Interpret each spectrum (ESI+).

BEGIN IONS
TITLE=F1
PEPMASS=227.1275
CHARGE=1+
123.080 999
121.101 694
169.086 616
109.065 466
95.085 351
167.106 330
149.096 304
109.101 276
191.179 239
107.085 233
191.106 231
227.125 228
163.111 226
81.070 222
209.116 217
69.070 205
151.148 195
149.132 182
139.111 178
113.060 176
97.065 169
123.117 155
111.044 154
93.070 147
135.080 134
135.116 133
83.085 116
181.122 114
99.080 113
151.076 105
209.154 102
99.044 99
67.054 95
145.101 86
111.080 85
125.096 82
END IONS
Ion formula C12H19O4+; adduct and structure open. Confidence 0.99. RT = 251 s CE 32.
Peak assignments: m/z 67.054 C5H7+; m/z 69.070 C5H9+; m/z 81.070 C6H9+; m/z 83.085 C6H11+; m/z 93.070 C7H9+; m/z 95.085 C7H11+; m/z 97.065 C6H9O+; m/z 99.044 C5H7O2+; m/z 99.080 C6H11O+; m/z 107.085 C8H11+; m/z 109.065 C7H9O+; m/z 109.101 C8H13+; m/z 111.044 C6H7O2+; m/z 111.080 C7H11O+; m/z 113.060 C6H9O2+; m/z 125.096 C8H13O+; m/z 135.080 C9H11O+; m/z 135.116 C10H15+; m/z 139.111 C9H15O+; m/z 145.101 C11H13+; m/z 149.096 C10H13O+; m/z 149.132 C11H17+; m/z 151.076 C9H11O2+; m/z 163.111 C11H15O+; m/z 167.106 C10H15O2+; m/z 169.086 C9H13O3+; m/z 181.122 C11H17O2+; m/z 191.106 C12H15O2+; m/z 209.116 C12H17O3+; m/z 227.125 precursor

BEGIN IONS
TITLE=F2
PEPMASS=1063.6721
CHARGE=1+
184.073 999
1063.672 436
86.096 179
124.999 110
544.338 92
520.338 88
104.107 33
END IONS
Unknown. RT = 252 s CE 32.

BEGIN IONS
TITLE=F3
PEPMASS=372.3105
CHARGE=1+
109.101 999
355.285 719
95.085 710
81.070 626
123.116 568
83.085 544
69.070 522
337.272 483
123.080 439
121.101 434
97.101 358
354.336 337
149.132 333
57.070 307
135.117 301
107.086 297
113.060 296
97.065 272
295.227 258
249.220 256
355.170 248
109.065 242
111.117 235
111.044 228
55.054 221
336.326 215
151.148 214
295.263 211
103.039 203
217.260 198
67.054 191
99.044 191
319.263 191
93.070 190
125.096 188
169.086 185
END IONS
Ion formula C21H42NO4+; adduct and structure open. Confidence 1.00. RT = 252 s CE 32.
Peak assignments: m/z 55.054 C4H7+; m/z 57.070 C4H9+; m/z 67.054 C5H7+; m/z 69.070 C5H9+; m/z 81.070 C6H9+; m/z 83.085 C6H11+; m/z 93.070 C7H9+; m/z 95.085 C7H11+; m/z 97.065 C6H9O+; m/z 97.101 C7H13+; m/z 99.044 C5H7O2+; m/z 103.039 C4H7O3+; m/z 107.086 C8H11+; m/z 109.065 C7H9O+; m/z 109.101 C8H13+; m/z 111.044 C6H7O2+; m/z 111.117 C8H15+; m/z 113.060 C6H9O2+; m/z 125.096 C8H13O+; m/z 135.117 C10H15+; m/z 149.132 C11H17+; m/z 151.148 C11H19+; m/z 169.086 C9H13O3+; m/z 295.227 C18H31O3+; m/z 295.263 C19H35O2+; m/z 319.263 C21H35O2+; m/z 337.272 C21H37O3+; m/z 355.285 C21H39O4+

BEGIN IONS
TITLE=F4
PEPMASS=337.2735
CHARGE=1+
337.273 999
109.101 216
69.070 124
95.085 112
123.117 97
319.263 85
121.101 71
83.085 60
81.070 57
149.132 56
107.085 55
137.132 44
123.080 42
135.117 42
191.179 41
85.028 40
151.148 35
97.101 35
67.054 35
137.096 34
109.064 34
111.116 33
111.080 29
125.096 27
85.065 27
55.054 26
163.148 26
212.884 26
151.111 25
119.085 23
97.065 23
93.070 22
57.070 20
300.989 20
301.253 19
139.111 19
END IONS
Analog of FA 18:2; mass difference +56.0262, +C3H4O. Formula C21H36O3, [M+H]+. Treat the relationship as a lead only. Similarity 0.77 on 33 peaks. Possibly an in-source product of F3. RT = 253 s CE 32.
Peak assignments: m/z 57.070 C4H9+; m/z 67.054 C5H7+; m/z 69.070 C5H9+; m/z 81.070 C6H9+; m/z 83.085 C6H11+; m/z 93.070 C7H9+; m/z 95.085 C7H11+; m/z 97.065 C6H9O+; m/z 97.101 C7H13+; m/z 107.085 C8H11+; m/z 109.101 C8H13+; m/z 111.080 C7H11O+; m/z 111.116 C8H15+; m/z 119.085 C9H11+; m/z 125.096 C8H13O+; m/z 135.117 C10H15+; m/z 137.096 C9H13O+; m/z 137.132 C10H17+; m/z 139.111 C9H15O+; m/z 149.132 C11H17+; m/z 151.111 C10H15O+; m/z 151.148 C11H19+; m/z 163.148 C12H19+; m/z 301.253 C21H33O+; m/z 319.263 C21H35O2+; m/z 337.273 precursor

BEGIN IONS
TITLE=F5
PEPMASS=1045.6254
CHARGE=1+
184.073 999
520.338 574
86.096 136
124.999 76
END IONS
Unknown. RT = 253 s CE 32.

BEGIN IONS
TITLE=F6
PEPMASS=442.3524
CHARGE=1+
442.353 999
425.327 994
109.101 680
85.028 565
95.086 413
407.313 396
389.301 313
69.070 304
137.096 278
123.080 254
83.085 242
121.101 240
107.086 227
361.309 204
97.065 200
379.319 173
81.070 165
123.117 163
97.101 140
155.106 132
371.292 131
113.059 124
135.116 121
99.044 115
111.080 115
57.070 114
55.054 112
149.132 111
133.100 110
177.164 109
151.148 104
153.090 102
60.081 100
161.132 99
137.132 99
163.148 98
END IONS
Level 3: CAR 18:1;O | C25H47NO5 | [M+H]+. RT = 253 s CE 32.
Peak assignments: m/z 55.054 C4H7+; m/z 57.070 C4H9+; m/z 60.081 C3H10N+; m/z 69.070 C5H9+; m/z 81.070 C6H9+; m/z 83.085 C6H11+; m/z 85.028 C4H5O2+; m/z 95.086 C7H11+; m/z 97.065 C6H9O+; m/z 97.101 C7H13+; m/z 99.044 C5H7O2+; m/z 107.086 C8H11+; m/z 109.101 C8H13+; m/z 111.080 C7H11O+; m/z 113.059 C6H9O2+; m/z 133.100 C10H13+; m/z 135.116 C10H15+; m/z 137.096 C9H13O+; m/z 137.132 C10H17+; m/z 149.132 C11H17+; m/z 151.148 C11H19+; m/z 153.090 C9H13O2+; m/z 155.106 C9H15O2+; m/z 161.132 C12H17+; m/z 163.148 C12H19+; m/z 177.164 C13H21+; m/z 361.309 C24H41O2+; m/z 371.292 C25H39O2+; m/z 379.319 C24H43O3+; m/z 407.313 C25H43O4+; m/z 425.327 C25H45O5+; m/z 442.353 precursor

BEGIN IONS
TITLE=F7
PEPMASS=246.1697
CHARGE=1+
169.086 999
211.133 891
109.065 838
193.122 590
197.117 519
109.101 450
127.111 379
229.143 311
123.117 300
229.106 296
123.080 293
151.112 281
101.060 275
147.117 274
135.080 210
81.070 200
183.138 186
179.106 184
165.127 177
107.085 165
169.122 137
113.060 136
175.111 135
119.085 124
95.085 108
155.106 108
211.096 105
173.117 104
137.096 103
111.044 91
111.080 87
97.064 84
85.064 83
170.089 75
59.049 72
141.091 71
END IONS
Ion formula C12H24NO4+; adduct and structure open. Confidence 1.00. RT = 253 s CE 32.
Peak assignments: m/z 59.049 C3H7O+; m/z 81.070 C6H9+; m/z 85.064 C5H9O+; m/z 95.085 C7H11+; m/z 97.064 C6H9O+; m/z 101.060 C5H9O2+; m/z 107.085 C8H11+; m/z 109.065 C7H9O+; m/z 109.101 C8H13+; m/z 111.044 C6H7O2+; m/z 111.080 C7H11O+; m/z 113.060 C6H9O2+; m/z 119.085 C9H11+; m/z 127.111 C8H15O+; m/z 135.080 C9H11O+; m/z 137.096 C9H13O+; m/z 141.091 C8H13O2+; m/z 147.117 C11H15+; m/z 151.112 C10H15O+; m/z 155.106 C9H15O2+; m/z 165.127 C11H17O+; m/z 169.086 C9H13O3+; m/z 169.122 C10H17O2+; m/z 173.117 C9H17O3+; m/z 175.111 C12H15O+; m/z 179.106 C11H15O2+; m/z 183.138 C11H19O2+; m/z 193.122 C12H17O2+; m/z 197.117 C11H17O3+; m/z 211.133 C12H19O3+; m/z 229.143 C12H21O4+

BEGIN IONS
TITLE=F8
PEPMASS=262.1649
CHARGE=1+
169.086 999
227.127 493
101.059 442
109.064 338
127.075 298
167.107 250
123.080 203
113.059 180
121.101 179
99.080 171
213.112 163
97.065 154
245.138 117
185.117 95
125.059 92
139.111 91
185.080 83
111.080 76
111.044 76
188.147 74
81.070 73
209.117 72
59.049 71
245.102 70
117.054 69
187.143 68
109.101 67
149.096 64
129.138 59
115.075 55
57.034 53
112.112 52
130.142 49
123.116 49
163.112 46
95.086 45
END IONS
Ion formula C12H24NO5+; adduct and structure open. Confidence 1.00. RT = 254 s CE 32.
Peak assignments: m/z 57.034 C3H5O+; m/z 59.049 C3H7O+; m/z 81.070 C6H9+; m/z 95.086 C7H11+; m/z 97.065 C6H9O+; m/z 99.080 C6H11O+; m/z 101.059 C5H9O2+; m/z 109.064 C7H9O+; m/z 109.101 C8H13+; m/z 111.044 C6H7O2+; m/z 111.080 C7H11O+; m/z 113.059 C6H9O2+; m/z 115.075 C6H11O2+; m/z 117.054 C5H9O3+; m/z 125.059 C7H9O2+; m/z 127.075 C7H11O2+; m/z 139.111 C9H15O+; m/z 149.096 C10H13O+; m/z 163.112 C11H15O+; m/z 167.107 C10H15O2+; m/z 169.086 C9H13O3+; m/z 185.080 C9H13O4+; m/z 185.117 C10H17O3+; m/z 209.117 C12H17O3+; m/z 213.112 C11H17O4+; m/z 227.127 C12H19O4+; m/z 245.138 C12H21O5+

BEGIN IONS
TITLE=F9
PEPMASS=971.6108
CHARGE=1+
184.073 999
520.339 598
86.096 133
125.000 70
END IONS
Not annotated. RT = 254 s CE 32.

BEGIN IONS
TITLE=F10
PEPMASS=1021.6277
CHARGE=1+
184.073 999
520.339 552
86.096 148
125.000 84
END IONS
No confident match or formula. RT = 254 s CE 32.

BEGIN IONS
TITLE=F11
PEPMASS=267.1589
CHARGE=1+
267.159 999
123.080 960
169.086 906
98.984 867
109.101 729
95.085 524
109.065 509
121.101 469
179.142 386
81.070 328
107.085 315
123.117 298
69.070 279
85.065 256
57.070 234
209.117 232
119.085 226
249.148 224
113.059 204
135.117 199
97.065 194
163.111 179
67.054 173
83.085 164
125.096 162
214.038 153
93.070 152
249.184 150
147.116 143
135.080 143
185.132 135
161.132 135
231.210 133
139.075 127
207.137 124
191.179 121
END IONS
Ion formula C15H23O4+; adduct and structure open. Confidence 0.99. RT = 254 s CE 32.
Peak assignments: m/z 57.070 C4H9+; m/z 67.054 C5H7+; m/z 69.070 C5H9+; m/z 81.070 C6H9+; m/z 83.085 C6H11+; m/z 85.065 C5H9O+; m/z 93.070 C7H9+; m/z 95.085 C7H11+; m/z 97.065 C6H9O+; m/z 107.085 C8H11+; m/z 109.065 C7H9O+; m/z 109.101 C8H13+; m/z 113.059 C6H9O2+; m/z 119.085 C9H11+; m/z 125.096 C8H13O+; m/z 135.080 C9H11O+; m/z 135.117 C10H15+; m/z 139.075 C8H11O2+; m/z 147.116 C11H15+; m/z 161.132 C12H17+; m/z 163.111 C11H15O+; m/z 169.086 C9H13O3+; m/z 179.142 C12H19O+; m/z 185.132 C14H17+; m/z 207.137 C13H19O2+; m/z 209.117 C12H17O3+; m/z 249.148 C15H21O3+; m/z 267.159 precursor

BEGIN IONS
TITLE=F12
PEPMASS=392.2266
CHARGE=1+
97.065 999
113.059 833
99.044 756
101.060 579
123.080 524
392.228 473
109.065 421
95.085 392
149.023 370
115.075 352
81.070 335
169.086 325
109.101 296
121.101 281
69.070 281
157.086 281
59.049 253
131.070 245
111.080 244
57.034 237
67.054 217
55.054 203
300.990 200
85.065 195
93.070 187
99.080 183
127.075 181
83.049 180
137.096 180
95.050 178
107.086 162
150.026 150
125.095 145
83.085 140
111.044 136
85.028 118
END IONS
Ion C18H34NO8+, likely [M+NH4]+ of C18H30O8; structure open. Confidence 0.95. RT = 254 s CE 32.
Peak assignments: m/z 55.054 C4H7+; m/z 57.034 C3H5O+; m/z 59.049 C3H7O+; m/z 67.054 C5H7+; m/z 69.070 C5H9+; m/z 81.070 C6H9+; m/z 83.049 C5H7O+; m/z 83.085 C6H11+; m/z 85.028 C4H5O2+; m/z 85.065 C5H9O+; m/z 93.070 C7H9+; m/z 95.050 C6H7O+; m/z 95.085 C7H11+; m/z 97.065 C6H9O+; m/z 99.044 C5H7O2+; m/z 99.080 C6H11O+; m/z 101.060 C5H9O2+; m/z 107.086 C8H11+; m/z 109.065 C7H9O+; m/z 109.101 C8H13+; m/z 111.044 C6H7O2+; m/z 111.080 C7H11O+; m/z 113.059 C6H9O2+; m/z 115.075 C6H11O2+; m/z 125.095 C8H13O+; m/z 127.075 C7H11O2+; m/z 131.070 C6H11O3+; m/z 137.096 C9H13O+; m/z 149.023 C8H5O3+; m/z 157.086 C8H13O3+; m/z 169.086 C9H13O3+; m/z 392.228 precursor

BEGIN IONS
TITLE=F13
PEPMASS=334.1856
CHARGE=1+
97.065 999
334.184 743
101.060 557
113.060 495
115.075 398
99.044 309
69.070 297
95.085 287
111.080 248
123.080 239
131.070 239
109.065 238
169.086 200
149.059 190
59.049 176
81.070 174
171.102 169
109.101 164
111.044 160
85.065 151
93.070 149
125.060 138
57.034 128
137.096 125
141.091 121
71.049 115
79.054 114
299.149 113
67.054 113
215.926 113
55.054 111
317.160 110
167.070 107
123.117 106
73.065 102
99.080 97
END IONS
Ion formula C15H28NO7+; adduct and structure open. Confidence 0.98. RT = 255 s CE 32.
Peak assignments: m/z 55.054 C4H7+; m/z 57.034 C3H5O+; m/z 59.049 C3H7O+; m/z 67.054 C5H7+; m/z 69.070 C5H9+; m/z 71.049 C4H7O+; m/z 73.065 C4H9O+; m/z 79.054 C6H7+; m/z 81.070 C6H9+; m/z 85.065 C5H9O+; m/z 93.070 C7H9+; m/z 95.085 C7H11+; m/z 97.065 C6H9O+; m/z 99.044 C5H7O2+; m/z 99.080 C6H11O+; m/z 101.060 C5H9O2+; m/z 109.065 C7H9O+; m/z 109.101 C8H13+; m/z 111.044 C6H7O2+; m/z 111.080 C7H11O+; m/z 113.060 C6H9O2+; m/z 115.075 C6H11O2+; m/z 125.060 C7H9O2+; m/z 131.070 C6H11O3+; m/z 137.096 C9H13O+; m/z 141.091 C8H13O2+; m/z 149.059 C9H9O2+; m/z 167.070 C9H11O3+; m/z 169.086 C9H13O3+; m/z 171.102 C9H15O3+; m/z 299.149 C15H23O6+; m/z 317.160 C15H25O7+; m/z 334.184 precursor

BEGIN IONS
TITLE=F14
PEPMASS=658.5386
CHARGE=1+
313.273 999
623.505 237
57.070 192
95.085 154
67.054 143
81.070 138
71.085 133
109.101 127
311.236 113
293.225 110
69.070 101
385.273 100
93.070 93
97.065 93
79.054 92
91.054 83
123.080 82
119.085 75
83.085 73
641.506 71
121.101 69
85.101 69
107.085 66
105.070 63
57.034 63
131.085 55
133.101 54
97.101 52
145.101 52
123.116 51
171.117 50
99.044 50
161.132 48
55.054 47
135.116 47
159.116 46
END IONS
diacylglycerol; DG 16:0_22:6; C41H68O5; [M+NH4]+. Chain lengths come from the fragments; sn-positions and double-bond positions are open. RT = 257 s CE 32.
Peak assignments: m/z 55.054 C4H7+; m/z 57.034 C3H5O+; m/z 57.070 C4H9+; m/z 67.054 C5H7+; m/z 69.070 C5H9+; m/z 71.085 C5H11+; m/z 79.054 C6H7+; m/z 81.070 C6H9+; m/z 83.085 C6H11+; m/z 85.101 C6H13+; m/z 91.054 C7H7+; m/z 93.070 C7H9+; m/z 95.085 C7H11+; m/z 97.065 C6H9O+; m/z 97.101 C7H13+; m/z 99.044 C5H7O2+; m/z 105.070 C8H9+; m/z 107.085 C8H11+; m/z 109.101 C8H13+; m/z 119.085 C9H11+; m/z 131.085 C10H11+; m/z 133.101 C10H13+; m/z 135.116 C10H15+; m/z 145.101 C11H13+; m/z 159.116 C12H15+; m/z 161.132 C12H17+; m/z 171.117 C13H15+; m/z 293.225 C22H29+; m/z 311.236 C22H31O+; m/z 313.273 C19H37O3+; m/z 385.273 C25H37O3+; m/z 623.505 C41H67O4+

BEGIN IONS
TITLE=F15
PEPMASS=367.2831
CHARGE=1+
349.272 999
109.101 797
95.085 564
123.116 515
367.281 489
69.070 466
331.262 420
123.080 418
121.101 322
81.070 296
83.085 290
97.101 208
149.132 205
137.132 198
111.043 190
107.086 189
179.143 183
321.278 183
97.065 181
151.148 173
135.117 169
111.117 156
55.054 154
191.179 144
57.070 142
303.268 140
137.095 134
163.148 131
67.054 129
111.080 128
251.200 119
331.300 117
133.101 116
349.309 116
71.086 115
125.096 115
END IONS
Level 3: related to the [M+H-2H2O]+ ion of bempedoic acid, CC(C)(CCCCCC(O)CCCCCC(C)(C)C(=O)O)C(=O)O, with +C3H6O (+58.0419 Da). Ion formula C22H39O4+. The formula is firmer than the structure. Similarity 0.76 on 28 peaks. RT = 257 s CE 32.
Peak assignments: m/z 55.054 C4H7+; m/z 57.070 C4H9+; m/z 67.054 C5H7+; m/z 69.070 C5H9+; m/z 81.070 C6H9+; m/z 83.085 C6H11+; m/z 95.085 C7H11+; m/z 97.101 C7H13+; m/z 107.086 C8H11+; m/z 109.101 C8H13+; m/z 111.117 C8H15+; m/z 125.096 C8H13O+; m/z 135.117 C10H15+; m/z 137.095 C9H13O+; m/z 137.132 C10H17+; m/z 149.132 C11H17+; m/z 151.148 C11H19+; m/z 163.148 C12H19+; m/z 179.143 C12H19O+; m/z 303.268 C21H35O+; m/z 321.278 C21H37O2+; m/z 331.262 C22H35O2+; m/z 349.272 C22H37O3+; m/z 367.281 precursor

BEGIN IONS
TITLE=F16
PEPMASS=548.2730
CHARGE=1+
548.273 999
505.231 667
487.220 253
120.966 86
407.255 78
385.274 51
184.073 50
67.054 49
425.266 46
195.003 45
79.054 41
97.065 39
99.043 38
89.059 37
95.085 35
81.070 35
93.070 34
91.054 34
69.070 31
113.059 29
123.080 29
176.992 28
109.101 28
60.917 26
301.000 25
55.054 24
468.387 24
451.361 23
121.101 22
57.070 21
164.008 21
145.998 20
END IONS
Ion formula C27H44NNaO7P+; adduct and structure open. Class: Glycerophospholipids. Confidence 0.94. RT = 257 s CE 32.
Peak assignments: m/z 67.054 C5H7+; m/z 69.070 C5H9+; m/z 79.054 C6H7+; m/z 81.070 C6H9+; m/z 91.054 C7H7+; m/z 93.070 C7H9+; m/z 95.085 C7H11+; m/z 97.065 C6H9O+; m/z 99.043 C5H7O2+; m/z 109.101 C8H13+; m/z 113.059 C6H9O2+; m/z 176.992 C3H7NaO5P+; m/z 195.003 C3H9NaO6P+; m/z 385.274 C25H37O3+; m/z 407.255 C25H36NaO3+; m/z 487.220 C25H37NaO6P+; m/z 505.231 C25H39NaO7P+; m/z 548.273 precursor

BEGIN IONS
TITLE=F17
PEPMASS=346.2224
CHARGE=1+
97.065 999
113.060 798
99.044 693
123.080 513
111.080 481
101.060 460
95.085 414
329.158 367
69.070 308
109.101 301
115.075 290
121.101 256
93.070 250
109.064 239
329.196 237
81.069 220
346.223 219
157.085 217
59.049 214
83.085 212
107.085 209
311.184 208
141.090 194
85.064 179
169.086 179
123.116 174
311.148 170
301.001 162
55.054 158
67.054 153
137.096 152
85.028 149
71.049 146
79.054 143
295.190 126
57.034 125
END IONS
Ion C17H32NO6+, likely [M+NH4]+ of C17H28O6; structure open. Confidence 0.87. RT = 258 s CE 32.
Peak assignments: m/z 55.054 C4H7+; m/z 57.034 C3H5O+; m/z 59.049 C3H7O+; m/z 67.054 C5H7+; m/z 69.070 C5H9+; m/z 71.049 C4H7O+; m/z 79.054 C6H7+; m/z 81.069 C6H9+; m/z 83.085 C6H11+; m/z 85.028 C4H5O2+; m/z 85.064 C5H9O+; m/z 93.070 C7H9+; m/z 95.085 C7H11+; m/z 97.065 C6H9O+; m/z 99.044 C5H7O2+; m/z 101.060 C5H9O2+; m/z 107.085 C8H11+; m/z 109.064 C7H9O+; m/z 109.101 C8H13+; m/z 111.080 C7H11O+; m/z 113.060 C6H9O2+; m/z 115.075 C6H11O2+; m/z 137.096 C9H13O+; m/z 141.090 C8H13O2+; m/z 157.085 C8H13O3+; m/z 169.086 C9H13O3+; m/z 311.184 C17H27O5+; m/z 329.196 C17H29O6+; m/z 346.223 precursor

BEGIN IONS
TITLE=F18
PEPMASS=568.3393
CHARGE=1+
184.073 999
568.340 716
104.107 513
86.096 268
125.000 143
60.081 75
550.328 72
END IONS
Level 3: LPC 22:6 | C30H50NO7P | [M+H]+. The chain is known only by its carbons and double bonds. RT = 258 s CE 32.
Peak assignments: m/z 60.081 C3H10N+; m/z 86.096 C5H12N+; m/z 104.107 C5H14NO+; m/z 125.000 C2H6O4P+; m/z 184.073 C5H15NO4P+; m/z 550.328 C30H49NO6P+; m/z 568.340 precursor

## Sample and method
Sample origin: Mus musculus
MS platform: Thermo Q Exactive HF hybrid Orbitrap
Run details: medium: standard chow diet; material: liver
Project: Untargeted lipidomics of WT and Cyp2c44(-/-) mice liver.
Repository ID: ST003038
